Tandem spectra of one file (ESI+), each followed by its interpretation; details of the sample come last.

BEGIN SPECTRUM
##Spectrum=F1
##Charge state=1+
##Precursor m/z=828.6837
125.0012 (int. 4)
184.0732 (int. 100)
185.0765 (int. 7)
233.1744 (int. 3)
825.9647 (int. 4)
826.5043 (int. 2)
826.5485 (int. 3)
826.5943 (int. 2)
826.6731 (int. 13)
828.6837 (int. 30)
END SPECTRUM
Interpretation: [M+H]+ of PC O-40:2, C48H94NO7P (rule-based lipid annotation). RT = 11.5 min.
Assigned peaks: 828.6837 C48H95NO7P+ (precursor); 184.0732 C5H15NO4P+

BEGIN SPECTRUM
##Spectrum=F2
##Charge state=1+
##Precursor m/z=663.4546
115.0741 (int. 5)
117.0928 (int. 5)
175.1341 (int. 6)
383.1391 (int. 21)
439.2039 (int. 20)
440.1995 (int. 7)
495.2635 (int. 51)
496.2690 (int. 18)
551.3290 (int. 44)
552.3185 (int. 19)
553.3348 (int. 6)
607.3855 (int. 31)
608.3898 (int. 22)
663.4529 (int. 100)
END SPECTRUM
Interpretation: The ion is C42H64O4P+. Estimated probability 0.99. RT = 11.4 min.
Assigned peaks: 663.4529 C42H64O4P+ (precursor); 607.3855 C38H56O4P+ (loss of C4H8); 551.3290 C34H48O4P+; 495.2635 C30H40O4P+; 439.2039 C26H32O4P+; 383.1391 C22H24O4P+

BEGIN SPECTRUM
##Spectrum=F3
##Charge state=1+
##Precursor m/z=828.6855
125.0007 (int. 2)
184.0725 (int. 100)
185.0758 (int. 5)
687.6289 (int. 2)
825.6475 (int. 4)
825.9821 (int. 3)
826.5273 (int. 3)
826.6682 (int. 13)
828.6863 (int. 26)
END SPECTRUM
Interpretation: ether phosphatidylcholine; PC O-40:2; C48H94NO7P; [M+H]+. Only the total of carbons and double bonds is known. RT = 12.0 min.
Assigned peaks: 828.6863 C48H95NO7P+ (precursor); 184.0725 C5H15NO4P+

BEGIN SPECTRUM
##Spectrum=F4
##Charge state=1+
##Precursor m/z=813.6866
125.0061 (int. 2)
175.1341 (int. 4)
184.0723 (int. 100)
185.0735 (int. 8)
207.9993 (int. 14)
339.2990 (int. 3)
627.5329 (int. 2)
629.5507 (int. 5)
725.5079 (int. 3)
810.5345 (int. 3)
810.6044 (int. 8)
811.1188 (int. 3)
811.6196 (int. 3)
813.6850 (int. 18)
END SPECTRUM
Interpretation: sphingomyelin; SM 42:2;O2; C47H93N2O6P; [M+H]+. Sum composition; the individual chains are not resolved. RT = 12.1 min.
Assigned peaks: 813.6850 C47H94N2O6P+ (precursor); 207.9993 C5H7NO6P+; 184.0723 C5H15NO4P+

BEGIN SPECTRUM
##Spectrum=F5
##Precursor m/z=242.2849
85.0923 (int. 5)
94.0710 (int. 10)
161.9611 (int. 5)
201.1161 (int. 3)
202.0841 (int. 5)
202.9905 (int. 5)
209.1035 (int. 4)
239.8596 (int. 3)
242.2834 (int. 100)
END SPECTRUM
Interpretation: No annotation. RT = 12.2 min

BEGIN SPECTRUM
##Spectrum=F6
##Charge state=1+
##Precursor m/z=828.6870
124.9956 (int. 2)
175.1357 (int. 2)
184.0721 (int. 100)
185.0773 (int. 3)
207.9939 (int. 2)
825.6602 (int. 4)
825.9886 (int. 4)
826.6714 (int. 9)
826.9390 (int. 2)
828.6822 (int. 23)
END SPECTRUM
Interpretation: ether phosphatidylcholine; PC O-40:2; C48H94NO7P; [M+H]+. RT = 12.1 min.
Assigned peaks: 828.6822 C48H95NO7P+ (precursor); 184.0721 C5H15NO4P+

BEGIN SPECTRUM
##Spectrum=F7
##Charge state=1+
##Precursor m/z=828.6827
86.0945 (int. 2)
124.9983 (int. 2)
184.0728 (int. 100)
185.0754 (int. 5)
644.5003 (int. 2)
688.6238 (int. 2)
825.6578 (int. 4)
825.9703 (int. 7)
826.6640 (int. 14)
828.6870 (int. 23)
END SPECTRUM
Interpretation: [M+H]+ of PC O-40:2, C48H94NO7P (rule-based lipid annotation). Sum composition; the individual chains are not resolved. RT = 11.2 min.
Assigned peaks: 828.6870 C48H95NO7P+ (precursor); 184.0728 C5H15NO4P+

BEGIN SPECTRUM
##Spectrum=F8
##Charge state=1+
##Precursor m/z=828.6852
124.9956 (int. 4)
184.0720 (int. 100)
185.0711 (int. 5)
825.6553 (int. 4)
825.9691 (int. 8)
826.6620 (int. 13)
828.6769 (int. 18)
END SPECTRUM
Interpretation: Level 3: PC O-40:2 | C48H94NO7P | [M+H]+. RT = 11.3 min.
Assigned peaks: 828.6769 C48H95NO7P+ (precursor); 184.0720 C5H15NO4P+

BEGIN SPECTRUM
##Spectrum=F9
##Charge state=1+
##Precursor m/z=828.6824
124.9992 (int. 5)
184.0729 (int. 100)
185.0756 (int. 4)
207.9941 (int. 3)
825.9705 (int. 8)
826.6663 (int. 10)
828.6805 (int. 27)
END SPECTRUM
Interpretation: Lipid: PC O-40:2 (C48H94NO7P, [M+H]+). RT = 11.6 min.
Assigned peaks: 828.6805 C48H95NO7P+ (precursor); 184.0729 C5H15NO4P+; 124.9992 C2H6O4P+

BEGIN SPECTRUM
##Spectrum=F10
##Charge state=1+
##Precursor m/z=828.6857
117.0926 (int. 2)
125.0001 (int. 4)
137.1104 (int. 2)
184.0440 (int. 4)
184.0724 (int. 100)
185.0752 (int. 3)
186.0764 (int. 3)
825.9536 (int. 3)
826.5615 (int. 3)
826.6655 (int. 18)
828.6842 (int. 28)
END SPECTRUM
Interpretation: Lipid: PC O-40:2 (C48H94NO7P, [M+H]+). RT = 12.2 min.
Assigned peaks: 828.6842 C48H95NO7P+ (precursor); 184.0724 C5H15NO4P+; 125.0001 C2H6O4P+

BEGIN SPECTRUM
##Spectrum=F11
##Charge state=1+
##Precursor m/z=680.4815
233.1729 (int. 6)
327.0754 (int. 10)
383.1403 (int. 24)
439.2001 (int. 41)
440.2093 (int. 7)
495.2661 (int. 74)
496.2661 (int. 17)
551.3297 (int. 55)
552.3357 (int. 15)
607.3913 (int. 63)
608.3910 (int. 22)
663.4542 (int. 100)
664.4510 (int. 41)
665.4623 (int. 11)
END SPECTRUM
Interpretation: The ion is C42H67NO4P+. Estimated probability 0.94. RT = 11.8 min.
Assigned peaks: 664.4510 C41H63NO4P+ (loss of CH4); 663.4542 C42H64O4P+ (loss of NH3); 607.3913 C38H56O4P+ (loss of C4H11N); 551.3297 C34H48O4P+; 495.2661 C30H40O4P+; 439.2001 C26H32O4P+; 383.1403 C22H24O4P+; 327.0754 C18H16O4P+

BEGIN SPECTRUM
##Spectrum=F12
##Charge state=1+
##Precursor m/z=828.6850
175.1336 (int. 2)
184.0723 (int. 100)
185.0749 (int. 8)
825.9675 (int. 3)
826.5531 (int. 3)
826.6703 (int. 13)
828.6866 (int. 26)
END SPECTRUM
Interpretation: Lipid: PC O-40:2 (C48H94NO7P, [M+H]+). RT = 12.0 min.
Assigned peaks: 828.6866 C48H95NO7P+ (precursor); 184.0723 C5H15NO4P+

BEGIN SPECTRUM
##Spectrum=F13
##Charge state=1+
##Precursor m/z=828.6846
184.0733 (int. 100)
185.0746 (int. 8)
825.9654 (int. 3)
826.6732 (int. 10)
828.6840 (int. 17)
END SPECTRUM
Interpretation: Level 3: PC O-40:2 | C48H94NO7P | [M+H]+. RT = 12.1 min.
Assigned peaks: 828.6840 C48H95NO7P+ (precursor); 184.0733 C5H15NO4P+

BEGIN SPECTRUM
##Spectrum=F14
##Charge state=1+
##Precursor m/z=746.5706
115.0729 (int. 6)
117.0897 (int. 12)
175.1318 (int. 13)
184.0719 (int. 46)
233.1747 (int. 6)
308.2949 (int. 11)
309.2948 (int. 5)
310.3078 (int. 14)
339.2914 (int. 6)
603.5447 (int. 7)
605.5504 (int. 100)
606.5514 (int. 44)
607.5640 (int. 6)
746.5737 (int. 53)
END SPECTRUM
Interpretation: The ion is C41H81NO8P+. Class: Glycerophospholipids. Estimated probability 0.99. RT = 11.9 min.
Assigned peaks: 607.5640 C39H75O4+; 605.5504 C39H73O4+; 603.5447 C36H76O4P+; 310.3078 C20H40NO+; 308.2949 C20H38NO+; 233.1747 C12H25O4+; 184.0719 C5H15NO4P+; 175.1318 C9H19O3+; 117.0897 C6H13O2+

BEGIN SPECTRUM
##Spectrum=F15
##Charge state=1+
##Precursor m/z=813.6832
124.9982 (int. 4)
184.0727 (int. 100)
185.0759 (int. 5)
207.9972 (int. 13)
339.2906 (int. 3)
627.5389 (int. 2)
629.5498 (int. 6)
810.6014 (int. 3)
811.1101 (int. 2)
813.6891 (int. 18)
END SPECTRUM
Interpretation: Fragments are those of a sphingomyelin. Mass fits SM 42:2;O2, C47H93N2O6P, as [M+H]+. Only the total of carbons and double bonds is known. RT = 11.9 min.
Assigned peaks: 813.6891 C47H94N2O6P+ (precursor); 184.0727 C5H15NO4P+

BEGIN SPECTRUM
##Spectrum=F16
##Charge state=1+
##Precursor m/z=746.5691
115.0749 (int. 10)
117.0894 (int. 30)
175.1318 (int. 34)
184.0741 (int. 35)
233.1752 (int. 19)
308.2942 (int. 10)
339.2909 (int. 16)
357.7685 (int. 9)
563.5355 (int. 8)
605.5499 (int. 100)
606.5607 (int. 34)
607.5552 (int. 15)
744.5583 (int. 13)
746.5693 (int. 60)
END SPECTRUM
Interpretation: The ion is C41H81NO8P+. Estimated probability 0.99. RT = 11.7 min.
Assigned peaks: 746.5693 C41H81NO8P+ (precursor); 606.5607 C35H77NO4P+; 605.5499 C39H73O4+; 563.5355 C37H71O3+; 308.2942 C20H38NO+; 233.1752 C12H25O4+; 175.1318 C9H19O3+; 117.0894 C6H13O2+; 115.0749 C6H11O2+

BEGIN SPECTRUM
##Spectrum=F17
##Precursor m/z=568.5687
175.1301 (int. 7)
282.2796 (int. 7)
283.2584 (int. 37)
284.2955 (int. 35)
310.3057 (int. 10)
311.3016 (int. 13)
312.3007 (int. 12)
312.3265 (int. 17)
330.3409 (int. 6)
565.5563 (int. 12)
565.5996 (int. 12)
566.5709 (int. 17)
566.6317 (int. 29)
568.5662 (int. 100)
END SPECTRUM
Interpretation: Unassigned. RT = 11.6 min

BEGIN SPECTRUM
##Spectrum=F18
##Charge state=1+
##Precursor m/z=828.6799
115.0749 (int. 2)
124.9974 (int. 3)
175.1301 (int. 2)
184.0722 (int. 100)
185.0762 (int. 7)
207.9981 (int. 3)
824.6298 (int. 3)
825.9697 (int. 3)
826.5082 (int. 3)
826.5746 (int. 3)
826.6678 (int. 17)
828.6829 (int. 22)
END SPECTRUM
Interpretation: ether phosphatidylcholine; PC O-40:2; C48H94NO7P; [M+H]+. Sum composition; the individual chains are not resolved. RT = 12.1 min.
Assigned peaks: 828.6829 C48H95NO7P+ (precursor); 184.0722 C5H15NO4P+

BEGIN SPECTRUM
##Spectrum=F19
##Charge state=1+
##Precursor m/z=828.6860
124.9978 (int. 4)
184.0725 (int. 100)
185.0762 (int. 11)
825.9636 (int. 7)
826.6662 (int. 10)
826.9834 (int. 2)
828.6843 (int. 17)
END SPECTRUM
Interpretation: Lipid: PC O-40:2 (C48H94NO7P, [M+H]+). Only the total of carbons and double bonds is known. RT = 11.5 min.
Assigned peaks: 828.6843 C48H95NO7P+ (precursor); 184.0725 C5H15NO4P+

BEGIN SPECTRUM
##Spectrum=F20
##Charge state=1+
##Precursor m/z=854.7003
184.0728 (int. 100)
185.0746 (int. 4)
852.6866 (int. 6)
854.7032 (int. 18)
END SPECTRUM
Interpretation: ether phosphatidylcholine; PC O-42:3; C50H96NO7P; [M+H]+. Sum composition; the individual chains are not resolved. RT = 12.0 min.
Assigned peaks: 854.7032 C50H97NO7P+ (precursor); 184.0728 C5H15NO4P+

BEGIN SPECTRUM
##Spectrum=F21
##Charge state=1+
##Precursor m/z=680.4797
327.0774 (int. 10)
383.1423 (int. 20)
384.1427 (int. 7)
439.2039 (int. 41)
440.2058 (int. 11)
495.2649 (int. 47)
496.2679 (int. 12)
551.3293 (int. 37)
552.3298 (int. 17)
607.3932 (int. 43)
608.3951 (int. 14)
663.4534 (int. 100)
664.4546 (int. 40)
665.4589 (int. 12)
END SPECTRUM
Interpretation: Tris(2,4-di-tert-butylphenyl)phosphate, CC(C)(C)c1ccc(OP(=O)(Oc2ccc(C(C)(C)C)cc2C(C)(C)C)Oc2ccc(C(C)(C)C)cc2C(C)(C)C)c(C(C)(C)C)c1 or a close isomer (C42H63O4P, [M+NH4]+). Class: Organic phosphoric acids and derivatives. Estimated probability 0.91. RT = 11.7 min.
Candidates for C42H63O4P [M+NH4]+, with the chance of each: Tris(2,4-di-tert-butylphenyl)phosphate, CC(C)(C)c1ccc(OP(=O)(Oc2ccc(C(C)(C)C)cc2C(C)(C)C)Oc2ccc(C(C)(C)C)cc2C(C)(C)C)c(C(C)(C)C)c1: 42%; other: 58%
Assigned peaks: 663.4534 C42H64O4P+ (loss of NH3); 607.3932 C38H56O4P+ (loss of C4H11N); 551.3293 C34H48O4P+; 495.2649 C30H40O4P+; 439.2039 C26H32O4P+; 383.1423 C22H24O4P+

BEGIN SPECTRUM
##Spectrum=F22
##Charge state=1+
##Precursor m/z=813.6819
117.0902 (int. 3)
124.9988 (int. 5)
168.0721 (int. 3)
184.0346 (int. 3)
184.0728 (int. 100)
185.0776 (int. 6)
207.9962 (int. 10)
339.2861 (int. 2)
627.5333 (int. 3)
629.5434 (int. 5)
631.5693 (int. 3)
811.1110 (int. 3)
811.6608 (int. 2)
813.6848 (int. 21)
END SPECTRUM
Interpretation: [M+H]+ of SM 42:2;O2, C47H93N2O6P (rule-based lipid annotation). RT = 11.9 min.
Assigned peaks: 813.6848 C47H94N2O6P+ (precursor); 184.0728 C5H15NO4P+

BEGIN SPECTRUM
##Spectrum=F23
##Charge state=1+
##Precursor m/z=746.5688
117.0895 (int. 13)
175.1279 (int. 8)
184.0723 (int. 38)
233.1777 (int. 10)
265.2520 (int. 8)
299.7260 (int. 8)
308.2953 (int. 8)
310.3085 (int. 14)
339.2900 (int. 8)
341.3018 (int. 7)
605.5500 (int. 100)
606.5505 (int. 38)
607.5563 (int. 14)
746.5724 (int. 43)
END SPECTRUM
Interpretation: The ion is C41H81NO8P+. Estimated probability 0.98. RT = 11.9 min.
Assigned peaks: 746.5724 C41H81NO8P+ (precursor); 605.5500 C39H73O4+; 341.3018 C21H41O3+; 339.2900 C21H39O3+; 310.3085 C20H40NO+; 308.2953 C20H38NO+; 265.2520 C18H33O+; 184.0723 C5H15NO4P+; 117.0895 C6H13O2+

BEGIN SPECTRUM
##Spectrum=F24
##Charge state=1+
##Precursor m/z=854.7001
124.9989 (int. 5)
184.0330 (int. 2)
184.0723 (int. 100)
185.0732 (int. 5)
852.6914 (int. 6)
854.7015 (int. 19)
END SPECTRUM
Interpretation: [M+H]+ of PC O-42:3, C50H96NO7P (rule-based lipid annotation). Sum composition; the individual chains are not resolved. RT = 11.4 min.
Assigned peaks: 854.7015 C50H97NO7P+ (precursor); 184.0723 C5H15NO4P+; 124.9989 C2H6O4P+

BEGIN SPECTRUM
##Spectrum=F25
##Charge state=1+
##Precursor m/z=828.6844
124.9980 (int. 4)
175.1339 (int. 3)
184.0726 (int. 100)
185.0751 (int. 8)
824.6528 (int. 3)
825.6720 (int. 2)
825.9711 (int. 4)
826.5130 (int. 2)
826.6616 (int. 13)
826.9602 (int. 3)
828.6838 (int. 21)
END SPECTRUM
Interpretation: [M+H]+ of PC O-40:2, C48H94NO7P (rule-based lipid annotation). Only the total of carbons and double bonds is known. RT = 12.1 min.
Assigned peaks: 828.6838 C48H95NO7P+ (precursor); 184.0726 C5H15NO4P+; 124.9980 C2H6O4P+

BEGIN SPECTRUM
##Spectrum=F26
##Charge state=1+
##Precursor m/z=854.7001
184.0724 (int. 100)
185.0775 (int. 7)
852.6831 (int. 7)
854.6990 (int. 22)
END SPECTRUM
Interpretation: Lipid: PC O-42:3 (C50H96NO7P, [M+H]+). Sum composition; the individual chains are not resolved. RT = 12.0 min.
Assigned peaks: 854.6990 C50H97NO7P+ (precursor); 184.0724 C5H15NO4P+

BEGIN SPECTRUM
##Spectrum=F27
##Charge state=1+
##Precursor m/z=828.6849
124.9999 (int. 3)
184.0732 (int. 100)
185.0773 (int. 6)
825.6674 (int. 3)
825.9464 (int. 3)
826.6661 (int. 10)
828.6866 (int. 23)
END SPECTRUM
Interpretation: Lipid: PC O-40:2 (C48H94NO7P, [M+H]+). RT = 11.7 min.
Assigned peaks: 828.6866 C48H95NO7P+ (precursor); 184.0732 C5H15NO4P+

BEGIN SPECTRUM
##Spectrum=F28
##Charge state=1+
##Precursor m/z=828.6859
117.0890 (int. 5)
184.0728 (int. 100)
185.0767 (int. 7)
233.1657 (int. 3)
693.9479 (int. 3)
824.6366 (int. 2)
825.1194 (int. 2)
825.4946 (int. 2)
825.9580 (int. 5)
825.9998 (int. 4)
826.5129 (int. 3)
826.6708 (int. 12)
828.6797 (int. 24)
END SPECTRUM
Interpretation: [M+H]+ of PC O-40:2, C48H94NO7P (rule-based lipid annotation). RT = 12.2 min.
Assigned peaks: 828.6797 C48H95NO7P+ (precursor); 184.0728 C5H15NO4P+

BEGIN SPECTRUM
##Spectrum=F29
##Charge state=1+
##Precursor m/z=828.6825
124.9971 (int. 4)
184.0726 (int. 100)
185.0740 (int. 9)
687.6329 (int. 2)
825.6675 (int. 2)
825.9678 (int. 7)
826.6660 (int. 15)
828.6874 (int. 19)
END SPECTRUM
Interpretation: Level 3: PC O-40:2 | C48H94NO7P | [M+H]+. Only the total of carbons and double bonds is known. RT = 11.8 min.
Assigned peaks: 828.6874 C48H95NO7P+ (precursor); 184.0726 C5H15NO4P+

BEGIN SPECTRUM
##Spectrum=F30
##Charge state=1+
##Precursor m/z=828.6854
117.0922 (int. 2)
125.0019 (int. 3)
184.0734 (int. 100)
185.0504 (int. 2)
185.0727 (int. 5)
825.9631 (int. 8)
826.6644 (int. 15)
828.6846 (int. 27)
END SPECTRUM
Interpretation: ether phosphatidylcholine; PC O-40:2; C48H94NO7P; [M+H]+. RT = 11.8 min.
Assigned peaks: 828.6846 C48H95NO7P+ (precursor); 184.0734 C5H15NO4P+

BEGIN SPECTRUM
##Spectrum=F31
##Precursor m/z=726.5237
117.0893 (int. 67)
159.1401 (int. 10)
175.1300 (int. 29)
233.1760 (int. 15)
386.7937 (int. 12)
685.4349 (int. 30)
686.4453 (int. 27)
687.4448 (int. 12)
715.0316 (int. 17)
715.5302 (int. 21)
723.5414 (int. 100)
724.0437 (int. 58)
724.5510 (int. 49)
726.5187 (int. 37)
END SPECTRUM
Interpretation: No confident match or formula. RT = 11.5 min

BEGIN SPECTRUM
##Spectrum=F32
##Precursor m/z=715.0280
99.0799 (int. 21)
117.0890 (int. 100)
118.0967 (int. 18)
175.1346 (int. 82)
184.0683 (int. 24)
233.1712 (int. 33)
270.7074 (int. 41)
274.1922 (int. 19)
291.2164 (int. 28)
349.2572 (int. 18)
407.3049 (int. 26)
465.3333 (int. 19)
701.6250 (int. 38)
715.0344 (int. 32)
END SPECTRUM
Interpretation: No confident match or formula. RT = 11.4 min

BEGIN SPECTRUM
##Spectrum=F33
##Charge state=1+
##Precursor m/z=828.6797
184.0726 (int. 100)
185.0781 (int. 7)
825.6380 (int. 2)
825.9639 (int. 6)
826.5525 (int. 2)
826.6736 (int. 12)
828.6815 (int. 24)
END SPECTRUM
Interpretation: Level 3: PC O-40:2 | C48H94NO7P | [M+H]+. Only the total of carbons and double bonds is known. RT = 12.1 min.
Assigned peaks: 828.6815 C48H95NO7P+ (precursor); 184.0726 C5H15NO4P+

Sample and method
Species: Homo sapiens
Instrument: maXis
Run details: method: Bruker maXis Impact II, C18 reversed-phase LC-MS/MS; extract: ethyl acetate and methanol; clinical group: cystic fibrosis; material: sputum
Project: Longitudinal CF Sputum Samples
